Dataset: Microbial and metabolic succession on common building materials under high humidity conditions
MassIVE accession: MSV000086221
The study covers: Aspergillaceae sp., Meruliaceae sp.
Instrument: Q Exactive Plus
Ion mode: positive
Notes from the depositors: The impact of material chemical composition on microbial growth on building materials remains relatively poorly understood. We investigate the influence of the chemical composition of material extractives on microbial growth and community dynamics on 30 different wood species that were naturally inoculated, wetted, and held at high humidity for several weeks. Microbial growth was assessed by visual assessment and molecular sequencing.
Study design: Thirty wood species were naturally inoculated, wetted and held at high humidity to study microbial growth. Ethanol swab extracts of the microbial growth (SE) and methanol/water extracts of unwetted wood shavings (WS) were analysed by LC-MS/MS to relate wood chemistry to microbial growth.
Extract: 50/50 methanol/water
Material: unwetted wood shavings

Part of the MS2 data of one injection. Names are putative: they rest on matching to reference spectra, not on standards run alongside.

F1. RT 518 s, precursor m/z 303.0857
MZ=69.0696|INT=229 C5H9+
MZ=102.9788|INT=44
MZ=108.0445|INT=36
MZ=108.9461|INT=38
MZ=111.1164|INT=323
MZ=123.0439|INT=271 C7H7O2+
MZ=137.0597|INT=718 C8H9O2+
MZ=139.0386|INT=999 C7H7O3+
MZ=165.0540|INT=176 C9H9O3+
MZ=186.0250|INT=58
MZ=191.0335|INT=560 C10H7O4+
MZ=218.0903|INT=50
MZ=286.2188|INT=95
C16H15O6+; most likely C16H14O6 as [M+H]+. No structure assigned. Estimated probability 0.96.

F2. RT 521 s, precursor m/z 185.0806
MZ=84.9596|INT=48
MZ=125.0595|INT=291 C7H9O2+
MZ=153.0543|INT=999 C8H9O3+
MZ=154.0623|INT=228 C8H10O3+•
MZ=170.0570|INT=431 C8H10O4+•
MZ=185.0805|INT=360 precursor
[M+H]+, C9H12O4, COc1cc(O)cc(OC)c1OC, 3,4,5-Trimethoxyphenol [level 2]

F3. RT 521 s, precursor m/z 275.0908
MZ=107.0490|INT=270 C7H7O+ hydroxybenzyl
MZ=139.0388|INT=999 C7H7O3+
MZ=140.0424|INT=48
MZ=145.0648|INT=53 C10H9O+
MZ=149.0595|INT=221 C9H9O2+
MZ=191.0702|INT=106 C11H11O3+
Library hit: Afzelechin; C15H14O5; [M+H]+; Oc1ccc(C2Oc3cc(O)cc(O)c3CC2O)cc1.

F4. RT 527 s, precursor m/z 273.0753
MZ=93.0334|INT=55 C6H5O+
MZ=107.0491|INT=104 C7H7O+
MZ=111.0439|INT=286 C6H7O2+
MZ=121.0644|INT=46 C8H9O+
MZ=123.0439|INT=331 C7H7O2+
MZ=135.0438|INT=999 C8H7O2+
MZ=139.0387|INT=496 C7H7O3+
MZ=163.0384|INT=147 C9H7O3+
MZ=245.0802|INT=105 C14H13O4+
MZ=255.0651|INT=53 C15H11O4+
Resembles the [M+H]+ spectrum of Dihydrodaidzein (O=C1c2ccc(O)cc2OCC1c1ccc(O)cc1, m/z 257.0808); the precursor differs by +O. Formula C15H12O5, [M+H]+. Likely change: an extra oxygen (hydroxylated or oxidized form). The formula is firmer than the structure.

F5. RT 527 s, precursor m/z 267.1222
MZ=98.9839|INT=115
MZ=129.0695|INT=32
MZ=131.0855|INT=114 C10H11+
MZ=159.0802|INT=197 C11H11O+
MZ=161.0965|INT=72 C11H13O+
MZ=187.0750|INT=168 C12H11O2+
MZ=189.0905|INT=126 C12H13O2+
MZ=204.0773|INT=74
MZ=219.1017|INT=34
MZ=231.1015|INT=91 C14H15O3+
MZ=249.1116|INT=999 C14H17O4+
MZ=250.1158|INT=83
C14H19O5+; most likely C14H18O5 as [M+H]+. No structure assigned. Estimated probability 0.95.

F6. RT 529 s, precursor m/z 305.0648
MZ=69.0698|INT=70
MZ=111.1164|INT=65
MZ=137.0230|INT=113 C7H5O3+
MZ=137.0597|INT=53 C8H9O2+
MZ=139.0385|INT=54 C7H7O3+
MZ=153.0181|INT=75 C7H5O4+
MZ=195.0283|INT=697 C9H7O5+
MZ=196.0316|INT=33
MZ=213.0541|INT=75 C13H9O3+
MZ=241.0489|INT=233 C14H9O4+
MZ=259.0595|INT=200 C14H11O5+
MZ=263.0541|INT=136 C13H11O6+
MZ=269.0436|INT=105 C15H9O5+
MZ=287.0541|INT=999 C15H11O6+
MZ=288.0568|INT=82
MZ=305.0646|INT=33 precursor
C15H13O7+; most likely C15H12O7 as [M+H]+. No structure assigned. Estimated probability 0.91.
Possible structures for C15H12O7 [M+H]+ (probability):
Taxifolin, O=C1c2c(O)cc(O)cc2OC(c2ccc(O)c(O)c2)C1O, p=12%
2-(3,4-dihydroxyphenyl)-2H-chromene-3,5,6,7-tetrol, OC1=Cc2c(cc(O)c(O)c2O)OC1c1ccc(O)c(O)c1, p=4%
none of these, p=84%

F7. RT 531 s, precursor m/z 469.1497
MZ=123.0438|INT=661 C7H7O2+
MZ=137.0231|INT=37
MZ=137.0594|INT=373 C8H9O2+
MZ=139.0387|INT=800 C7H7O3+
MZ=147.0436|INT=543 C9H7O2+
MZ=151.0389|INT=75 C8H7O3+
MZ=153.0181|INT=505 C7H5O4+
MZ=154.0214|INT=300
MZ=155.0226|INT=41
MZ=163.0386|INT=999 C9H7O3+
MZ=165.0184|INT=38
MZ=165.0542|INT=350 C9H9O3+
MZ=175.0751|INT=38
MZ=179.0705|INT=48 C10H11O3+
MZ=181.0493|INT=48 C9H9O4+
MZ=191.0333|INT=728 C10H7O4+
MZ=193.0491|INT=266 C10H9O4+
MZ=203.0338|INT=180 C11H7O4+
MZ=225.8316|INT=32
MZ=257.0800|INT=58 C15H13O4+
MZ=259.0585|INT=45 C14H11O5+
MZ=267.0648|INT=48 C16H11O4+
MZ=287.0894|INT=64
MZ=299.0590|INT=82
MZ=299.0913|INT=377 C17H15O5+
MZ=300.0947|INT=52
MZ=301.0711|INT=51 C16H13O6+
MZ=313.0703|INT=50 C17H13O6+
MZ=317.1003|INT=54 C17H17O6+
MZ=322.1635|INT=32
MZ=327.0856|INT=52 C18H15O6+
MZ=401.9721|INT=35
C25H25O9+; most likely C25H24O9 as [M+H]+. No structure assigned. Likely class: Flavonoids. Estimated probability 0.93.

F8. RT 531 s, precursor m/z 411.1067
MZ=123.0438|INT=358 C7H7O2+
MZ=139.0386|INT=200 C7H7O3+
MZ=163.0385|INT=89 C9H7O3+
MZ=189.0542|INT=56 C11H9O3+
MZ=217.0491|INT=528 C12H9O4+
MZ=231.0645|INT=88 C13H11O4+
MZ=241.0490|INT=240 C14H9O4+
MZ=243.0648|INT=72 C14H11O4+
MZ=255.0647|INT=80 C15H11O4+
MZ=259.0594|INT=269 C14H11O5+
MZ=271.0594|INT=999 C15H11O5+
MZ=272.0628|INT=64
MZ=273.0741|INT=59 C15H13O5+
MZ=283.0593|INT=144 C16H11O5+
MZ=393.0952|INT=36
The ion is C22H19O8+. Estimated probability 1.00.

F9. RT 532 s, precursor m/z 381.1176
MZ=94.9892|INT=33
MZ=105.0696|INT=44 C8H9+
MZ=123.0438|INT=172 C7H7O2+
MZ=133.0645|INT=130 C9H9O+
MZ=153.0179|INT=999 C7H5O4+
MZ=154.0225|INT=41
MZ=161.0594|INT=214 C10H9O2+
MZ=167.0701|INT=420 C9H11O3+
MZ=193.0857|INT=284 C11H13O3+
MZ=214.1940|INT=36
Best ion formula, uncertain: C18H21O9+. Estimated probability 0.73.

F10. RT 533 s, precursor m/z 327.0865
MZ=59.0493|INT=165 C3H7O+
MZ=75.0259|INT=33
MZ=98.9840|INT=373
MZ=123.0439|INT=139 C7H7O2+
MZ=147.0436|INT=146 C9H7O2+
MZ=163.0390|INT=197 C9H7O3+
MZ=165.0540|INT=32
MZ=175.0389|INT=999 C10H7O3+
MZ=177.0545|INT=85 C10H9O3+
MZ=189.0542|INT=89 C11H9O3+
MZ=205.0487|INT=198 C11H9O4+
MZ=217.0499|INT=81 C12H9O4+
MZ=309.0752|INT=43 C18H13O5+
The ion is C18H15O6+. Estimated probability 1.00.

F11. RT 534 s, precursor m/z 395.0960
MZ=123.0435|INT=79 C7H7O2+
MZ=137.0597|INT=260 C8H9O2+
MZ=151.0387|INT=977 C8H7O3+
MZ=152.0424|INT=46
MZ=153.0178|INT=999 C7H5O4+
MZ=155.0312|INT=36
MZ=225.0754|INT=299 C11H13O5+
Best ion formula, uncertain: C18H19O10+. Estimated probability 0.73.
Possible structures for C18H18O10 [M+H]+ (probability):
O=C(OCCCCOC(=O)c1cc(O)c(O)c(O)c1)c1cc(O)c(O)c(O)c1, p=20%
Cc1cc(C(=O)OCC(O)COC(=O)c2cc(O)c(O)c(O)c2)cc(O)c1O, p=5%
none of these, p=75%

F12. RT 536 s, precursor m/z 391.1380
MZ=137.0598|INT=166 C8H9O2+
MZ=149.0232|INT=999 C8H5O3+
MZ=161.0596|INT=51 C10H9O2+
MZ=189.0910|INT=139 C12H13O2+
MZ=219.1009|INT=421 C13H15O3+
MZ=228.8812|INT=35
MZ=253.0859|INT=55 C16H13O3+
MZ=273.1123|INT=30
C20H23O8+; most likely C20H22O8 as [M+H]+. No structure assigned. Estimated probability 0.83.

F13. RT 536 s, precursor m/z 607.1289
MZ=97.0282|INT=65 C5H5O2+
MZ=123.0441|INT=39
MZ=127.0386|INT=104 C6H7O3+
MZ=139.0389|INT=53 C7H7O3+
MZ=153.0179|INT=999 C7H5O4+
MZ=171.0285|INT=140 C7H7O5+
MZ=231.0644|INT=79 C13H11O4+
MZ=249.0757|INT=31
Best ion formula, uncertain: C27H27O16+. Estimated probability 0.81.

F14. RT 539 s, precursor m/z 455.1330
MZ=95.0489|INT=49 C6H7O+
MZ=95.8851|INT=34
MZ=123.0438|INT=999 C7H7O2+
MZ=127.0167|INT=33
MZ=137.0595|INT=41 C8H9O2+
MZ=139.0387|INT=611 C7H7O3+
MZ=147.0441|INT=140 C9H7O2+
MZ=151.0391|INT=154 C8H7O3+
MZ=153.0174|INT=49 C7H5O4+
MZ=165.0544|INT=314 C9H9O3+
MZ=191.0333|INT=362 C10H7O4+
MZ=228.0927|INT=37
MZ=261.0385|INT=56 C13H9O6+
MZ=285.0762|INT=44 C16H13O5+
MZ=303.0500|INT=135 C15H11O7+
C24H23O9+; most likely C24H22O9 as [M+H]+. No structure assigned. Estimated probability 0.98.

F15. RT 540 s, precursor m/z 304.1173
MZ=69.0698|INT=258 C5H9+
MZ=111.1165|INT=206
MZ=121.0644|INT=408 C8H9O+
MZ=137.0230|INT=34
MZ=137.0592|INT=164 C8H9O2+
MZ=167.0336|INT=999 C8H7O4+
MZ=195.0291|INT=105 C9H7O5+
MZ=286.2186|INT=141
MZ=287.0214|INT=63
MZ=287.0552|INT=201
Best ion formula, uncertain: C16H18NO5+. Estimated probability 0.82.

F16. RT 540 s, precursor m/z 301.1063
MZ=54.9921|INT=39
MZ=72.9201|INT=43
MZ=91.1100|INT=47
MZ=137.0229|INT=207 C7H5O3+
MZ=139.0388|INT=53 C7H7O3+
MZ=149.0591|INT=95 C9H9O2+
MZ=151.0383|INT=73 C8H7O3+
MZ=165.0562|INT=58
MZ=177.0544|INT=272 C10H9O3+
MZ=191.0334|INT=999 C10H7O4+
MZ=259.0597|INT=89 C14H11O5+
Best ion formula, uncertain: C17H17O5+. Estimated probability 0.72.
Possible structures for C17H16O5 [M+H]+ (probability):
4-Hydroxyhomopterocarpin, COc1ccc2c(c1)OC1c3ccc(OC)c(O)c3OCC21, p=20%
8-Hydroxy-3,9-dimethoxypterocarpan, COc1ccc2c(c1)OCC1c3cc(O)c(OC)cc3OC21, p=4%
none of these, p=76%

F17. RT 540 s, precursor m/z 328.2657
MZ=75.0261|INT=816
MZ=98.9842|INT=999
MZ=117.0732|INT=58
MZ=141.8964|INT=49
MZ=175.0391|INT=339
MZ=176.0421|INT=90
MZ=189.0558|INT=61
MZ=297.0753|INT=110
Unknown.

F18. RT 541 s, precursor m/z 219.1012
MZ=89.0596|INT=50
MZ=129.0695|INT=87 C10H9+
MZ=131.0853|INT=196 C10H11+
MZ=141.0695|INT=125 C11H9+
MZ=157.0645|INT=134 C11H9O+
MZ=159.0802|INT=239 C11H11O+
MZ=169.0645|INT=92 C12H9O+
MZ=170.0721|INT=44
MZ=174.0672|INT=291 C11H10O2+•
MZ=175.0750|INT=85 C11H11O2+
MZ=186.0670|INT=88
MZ=189.0906|INT=999 C12H13O2+
MZ=190.0941|INT=89
MZ=191.1063|INT=82 C12H15O2+
MZ=201.0906|INT=394 C13H13O2+
MZ=202.0944|INT=38
MZ=219.1011|INT=797 precursor
The ion is C13H15O3+. Estimated probability 1.00.
